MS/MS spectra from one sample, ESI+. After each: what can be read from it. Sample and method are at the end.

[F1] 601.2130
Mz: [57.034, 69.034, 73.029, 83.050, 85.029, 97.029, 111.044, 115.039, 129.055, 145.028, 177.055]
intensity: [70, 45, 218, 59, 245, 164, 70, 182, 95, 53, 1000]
Ion formula C27H37O15+; adduct and structure open. Estimated probability 0.96. tR 389 s.

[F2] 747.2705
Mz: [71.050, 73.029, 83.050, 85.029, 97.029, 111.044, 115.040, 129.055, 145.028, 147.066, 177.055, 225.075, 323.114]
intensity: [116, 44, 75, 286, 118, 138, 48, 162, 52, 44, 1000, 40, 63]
Fragment formulas: 177.055 C10H9O3+, 129.055 C6H9O3+, 111.044 C6H7O2+, 97.029 C5H5O2+, 85.029 C4H5O2+, 71.050 C4H7O+. Ion formula probably C33H47O19+. Estimated probability 0.53. tR 390 s.

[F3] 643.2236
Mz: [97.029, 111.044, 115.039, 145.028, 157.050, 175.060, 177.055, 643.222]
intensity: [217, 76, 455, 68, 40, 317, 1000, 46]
Ion formula C29H39O16+; adduct and structure open. Likely class: Cinnamic acids and derivatives. Estimated probability 0.93. tR 390 s.

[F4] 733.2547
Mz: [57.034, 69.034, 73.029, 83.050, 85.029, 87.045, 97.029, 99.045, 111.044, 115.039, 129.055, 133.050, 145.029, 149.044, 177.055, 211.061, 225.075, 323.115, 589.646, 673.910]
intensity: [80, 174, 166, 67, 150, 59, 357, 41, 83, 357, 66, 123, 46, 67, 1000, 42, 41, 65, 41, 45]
Ion formula probably C32H45O19+. Estimated probability 0.83. tR 390 s.

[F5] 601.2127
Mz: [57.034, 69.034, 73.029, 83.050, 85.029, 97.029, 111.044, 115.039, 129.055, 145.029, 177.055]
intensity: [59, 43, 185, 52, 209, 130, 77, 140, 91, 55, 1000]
Ion formula C27H37O15+; adduct and structure open. Estimated probability 0.96. tR 391 s.

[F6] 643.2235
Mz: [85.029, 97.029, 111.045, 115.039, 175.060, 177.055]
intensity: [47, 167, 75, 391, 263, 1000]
Ion formula C29H39O16+; adduct and structure open. Estimated probability 0.93. tR 391 s.

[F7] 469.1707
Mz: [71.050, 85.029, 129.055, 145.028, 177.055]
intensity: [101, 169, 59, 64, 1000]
Ion formula C22H29O11+; adduct and structure open. Estimated probability 0.98. tR 391 s.

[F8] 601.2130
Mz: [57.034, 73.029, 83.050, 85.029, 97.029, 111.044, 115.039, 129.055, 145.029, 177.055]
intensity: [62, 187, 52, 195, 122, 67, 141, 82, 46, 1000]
Fragments: 177.055 C10H9O3+, 115.039 C5H7O3+, 85.029 C4H5O2+, 73.029 C3H5O2+. Ion formula C27H37O15+; adduct and structure open. Estimated probability 0.96. tR 392 s.

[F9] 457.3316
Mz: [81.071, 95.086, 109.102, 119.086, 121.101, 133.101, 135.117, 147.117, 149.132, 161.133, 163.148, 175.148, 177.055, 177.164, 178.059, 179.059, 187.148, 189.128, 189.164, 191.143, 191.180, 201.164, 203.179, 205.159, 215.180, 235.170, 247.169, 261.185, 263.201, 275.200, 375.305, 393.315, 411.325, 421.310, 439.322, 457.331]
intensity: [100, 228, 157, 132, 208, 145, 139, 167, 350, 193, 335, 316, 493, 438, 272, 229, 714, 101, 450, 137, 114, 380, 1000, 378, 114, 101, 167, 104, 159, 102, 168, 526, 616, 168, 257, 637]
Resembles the [M+H]+ spectrum of Maslinic acid (CC1(C)CCC2(C(=O)O)CCC3(C)C(=CCC4C5(C)CC(O)C(O)C(C)(C)C5CCC43C)C2C1, m/z 473.3625); the precursor differs by -CH4. So [M+H]+ of C29H44O4. The link is tentative. tR 392 s.

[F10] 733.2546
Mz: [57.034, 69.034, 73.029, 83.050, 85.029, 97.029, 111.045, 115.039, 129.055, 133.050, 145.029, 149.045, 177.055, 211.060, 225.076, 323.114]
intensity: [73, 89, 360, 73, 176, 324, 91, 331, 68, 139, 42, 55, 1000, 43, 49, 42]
Peaks explained: 177.055 C10H9O3+, 115.039 C5H7O3+, 97.029 C5H5O2+, 73.029 C3H5O2+. Ion formula probably C32H45O19+. Estimated probability 0.83. tR 393 s.

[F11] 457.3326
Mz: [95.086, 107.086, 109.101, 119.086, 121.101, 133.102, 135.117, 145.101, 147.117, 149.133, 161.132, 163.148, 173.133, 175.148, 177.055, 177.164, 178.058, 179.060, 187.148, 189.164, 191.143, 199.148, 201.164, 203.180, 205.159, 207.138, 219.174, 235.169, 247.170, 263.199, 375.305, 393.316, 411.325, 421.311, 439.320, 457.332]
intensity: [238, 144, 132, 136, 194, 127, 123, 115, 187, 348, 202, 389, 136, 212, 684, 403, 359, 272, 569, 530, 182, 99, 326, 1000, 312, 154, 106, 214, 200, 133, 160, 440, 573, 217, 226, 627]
Ion C29H45O4+, likely [M+H]+ of C29H44O4; structure open. Estimated probability 0.73. tR 394 s.

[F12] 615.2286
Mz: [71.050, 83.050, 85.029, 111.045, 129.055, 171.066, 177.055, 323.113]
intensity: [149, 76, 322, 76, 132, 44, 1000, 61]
Ion formula probably C28H39O15+. This ion alone may not settle the call. Estimated probability 0.58. tR 394 s.

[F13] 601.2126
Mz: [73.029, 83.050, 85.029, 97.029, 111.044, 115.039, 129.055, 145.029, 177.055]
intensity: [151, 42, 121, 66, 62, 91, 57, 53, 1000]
Ion formula C27H37O15+; adduct and structure open. Estimated probability 0.96. tR 394 s.

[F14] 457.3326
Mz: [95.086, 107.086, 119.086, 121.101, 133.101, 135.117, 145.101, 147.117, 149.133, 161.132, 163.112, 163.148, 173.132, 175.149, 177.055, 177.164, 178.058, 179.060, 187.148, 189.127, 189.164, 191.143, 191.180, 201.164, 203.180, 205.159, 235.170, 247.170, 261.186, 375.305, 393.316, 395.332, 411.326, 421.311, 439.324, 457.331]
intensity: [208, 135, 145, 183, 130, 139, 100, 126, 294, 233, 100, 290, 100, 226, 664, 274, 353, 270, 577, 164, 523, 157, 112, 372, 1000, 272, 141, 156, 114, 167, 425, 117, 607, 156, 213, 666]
Level 3: related to the [M+H]+ ion of Maslinic acid, CC1(C)CCC2(C(=O)O)CCC3(C)C(=CCC4C5(C)CC(O)C(O)C(C)(C)C5CCC43C)C2C1, with -CH4 (-16.0313 Da). So [M+H]+ of C29H44O4. The scaffold is a hypothesis. tR 395 s.

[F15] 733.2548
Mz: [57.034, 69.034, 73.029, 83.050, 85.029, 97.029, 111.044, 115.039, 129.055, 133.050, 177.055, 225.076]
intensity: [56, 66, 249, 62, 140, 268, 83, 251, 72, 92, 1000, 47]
Ion formula probably C32H45O19+. Estimated probability 0.83. tR 395 s.

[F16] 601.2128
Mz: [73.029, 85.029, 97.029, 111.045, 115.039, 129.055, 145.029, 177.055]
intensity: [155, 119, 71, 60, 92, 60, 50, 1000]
Fragments: 177.055 C10H9O3+, 115.039 C5H7O3+, 85.029 C4H5O2+, 73.029 C3H5O2+. Ion formula C27H37O15+; adduct and structure open. Estimated probability 0.96. tR 396 s.

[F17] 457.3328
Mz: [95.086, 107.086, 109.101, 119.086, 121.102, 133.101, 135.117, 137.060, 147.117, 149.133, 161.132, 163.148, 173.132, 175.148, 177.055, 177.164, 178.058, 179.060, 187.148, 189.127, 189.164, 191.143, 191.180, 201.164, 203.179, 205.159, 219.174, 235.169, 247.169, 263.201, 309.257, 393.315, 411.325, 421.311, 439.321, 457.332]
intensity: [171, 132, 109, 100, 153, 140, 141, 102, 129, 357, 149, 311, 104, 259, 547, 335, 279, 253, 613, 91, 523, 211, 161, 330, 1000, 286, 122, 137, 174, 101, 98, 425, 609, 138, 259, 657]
Fragment formulas: 411.325 C28H43O2+, 203.179 C15H23+, 187.148 C14H19+. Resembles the [M+H]+ spectrum of Maslinic acid (CC1(C)CCC2(C(=O)O)CCC3(C)C(=CCC4C5(C)CC(O)C(O)C(C)(C)C5CCC43C)C2C1, m/z 473.3625); the precursor differs by -CH4. Formula C29H44O4, [M+H]+. The link is tentative. tR 396 s.

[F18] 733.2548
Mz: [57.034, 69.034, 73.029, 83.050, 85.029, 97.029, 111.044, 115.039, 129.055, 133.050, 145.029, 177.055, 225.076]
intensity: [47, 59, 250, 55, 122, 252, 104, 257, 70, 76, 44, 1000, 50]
Ion formula probably C32H45O19+. Estimated probability 0.83. tR 396 s.

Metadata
Species: Celosia argentea
Acquired on: Orbitrap Fusion
Material: leaf
Setting: botanical garden, adult live plants
Title: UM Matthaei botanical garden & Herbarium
Keywords: Plant peptides
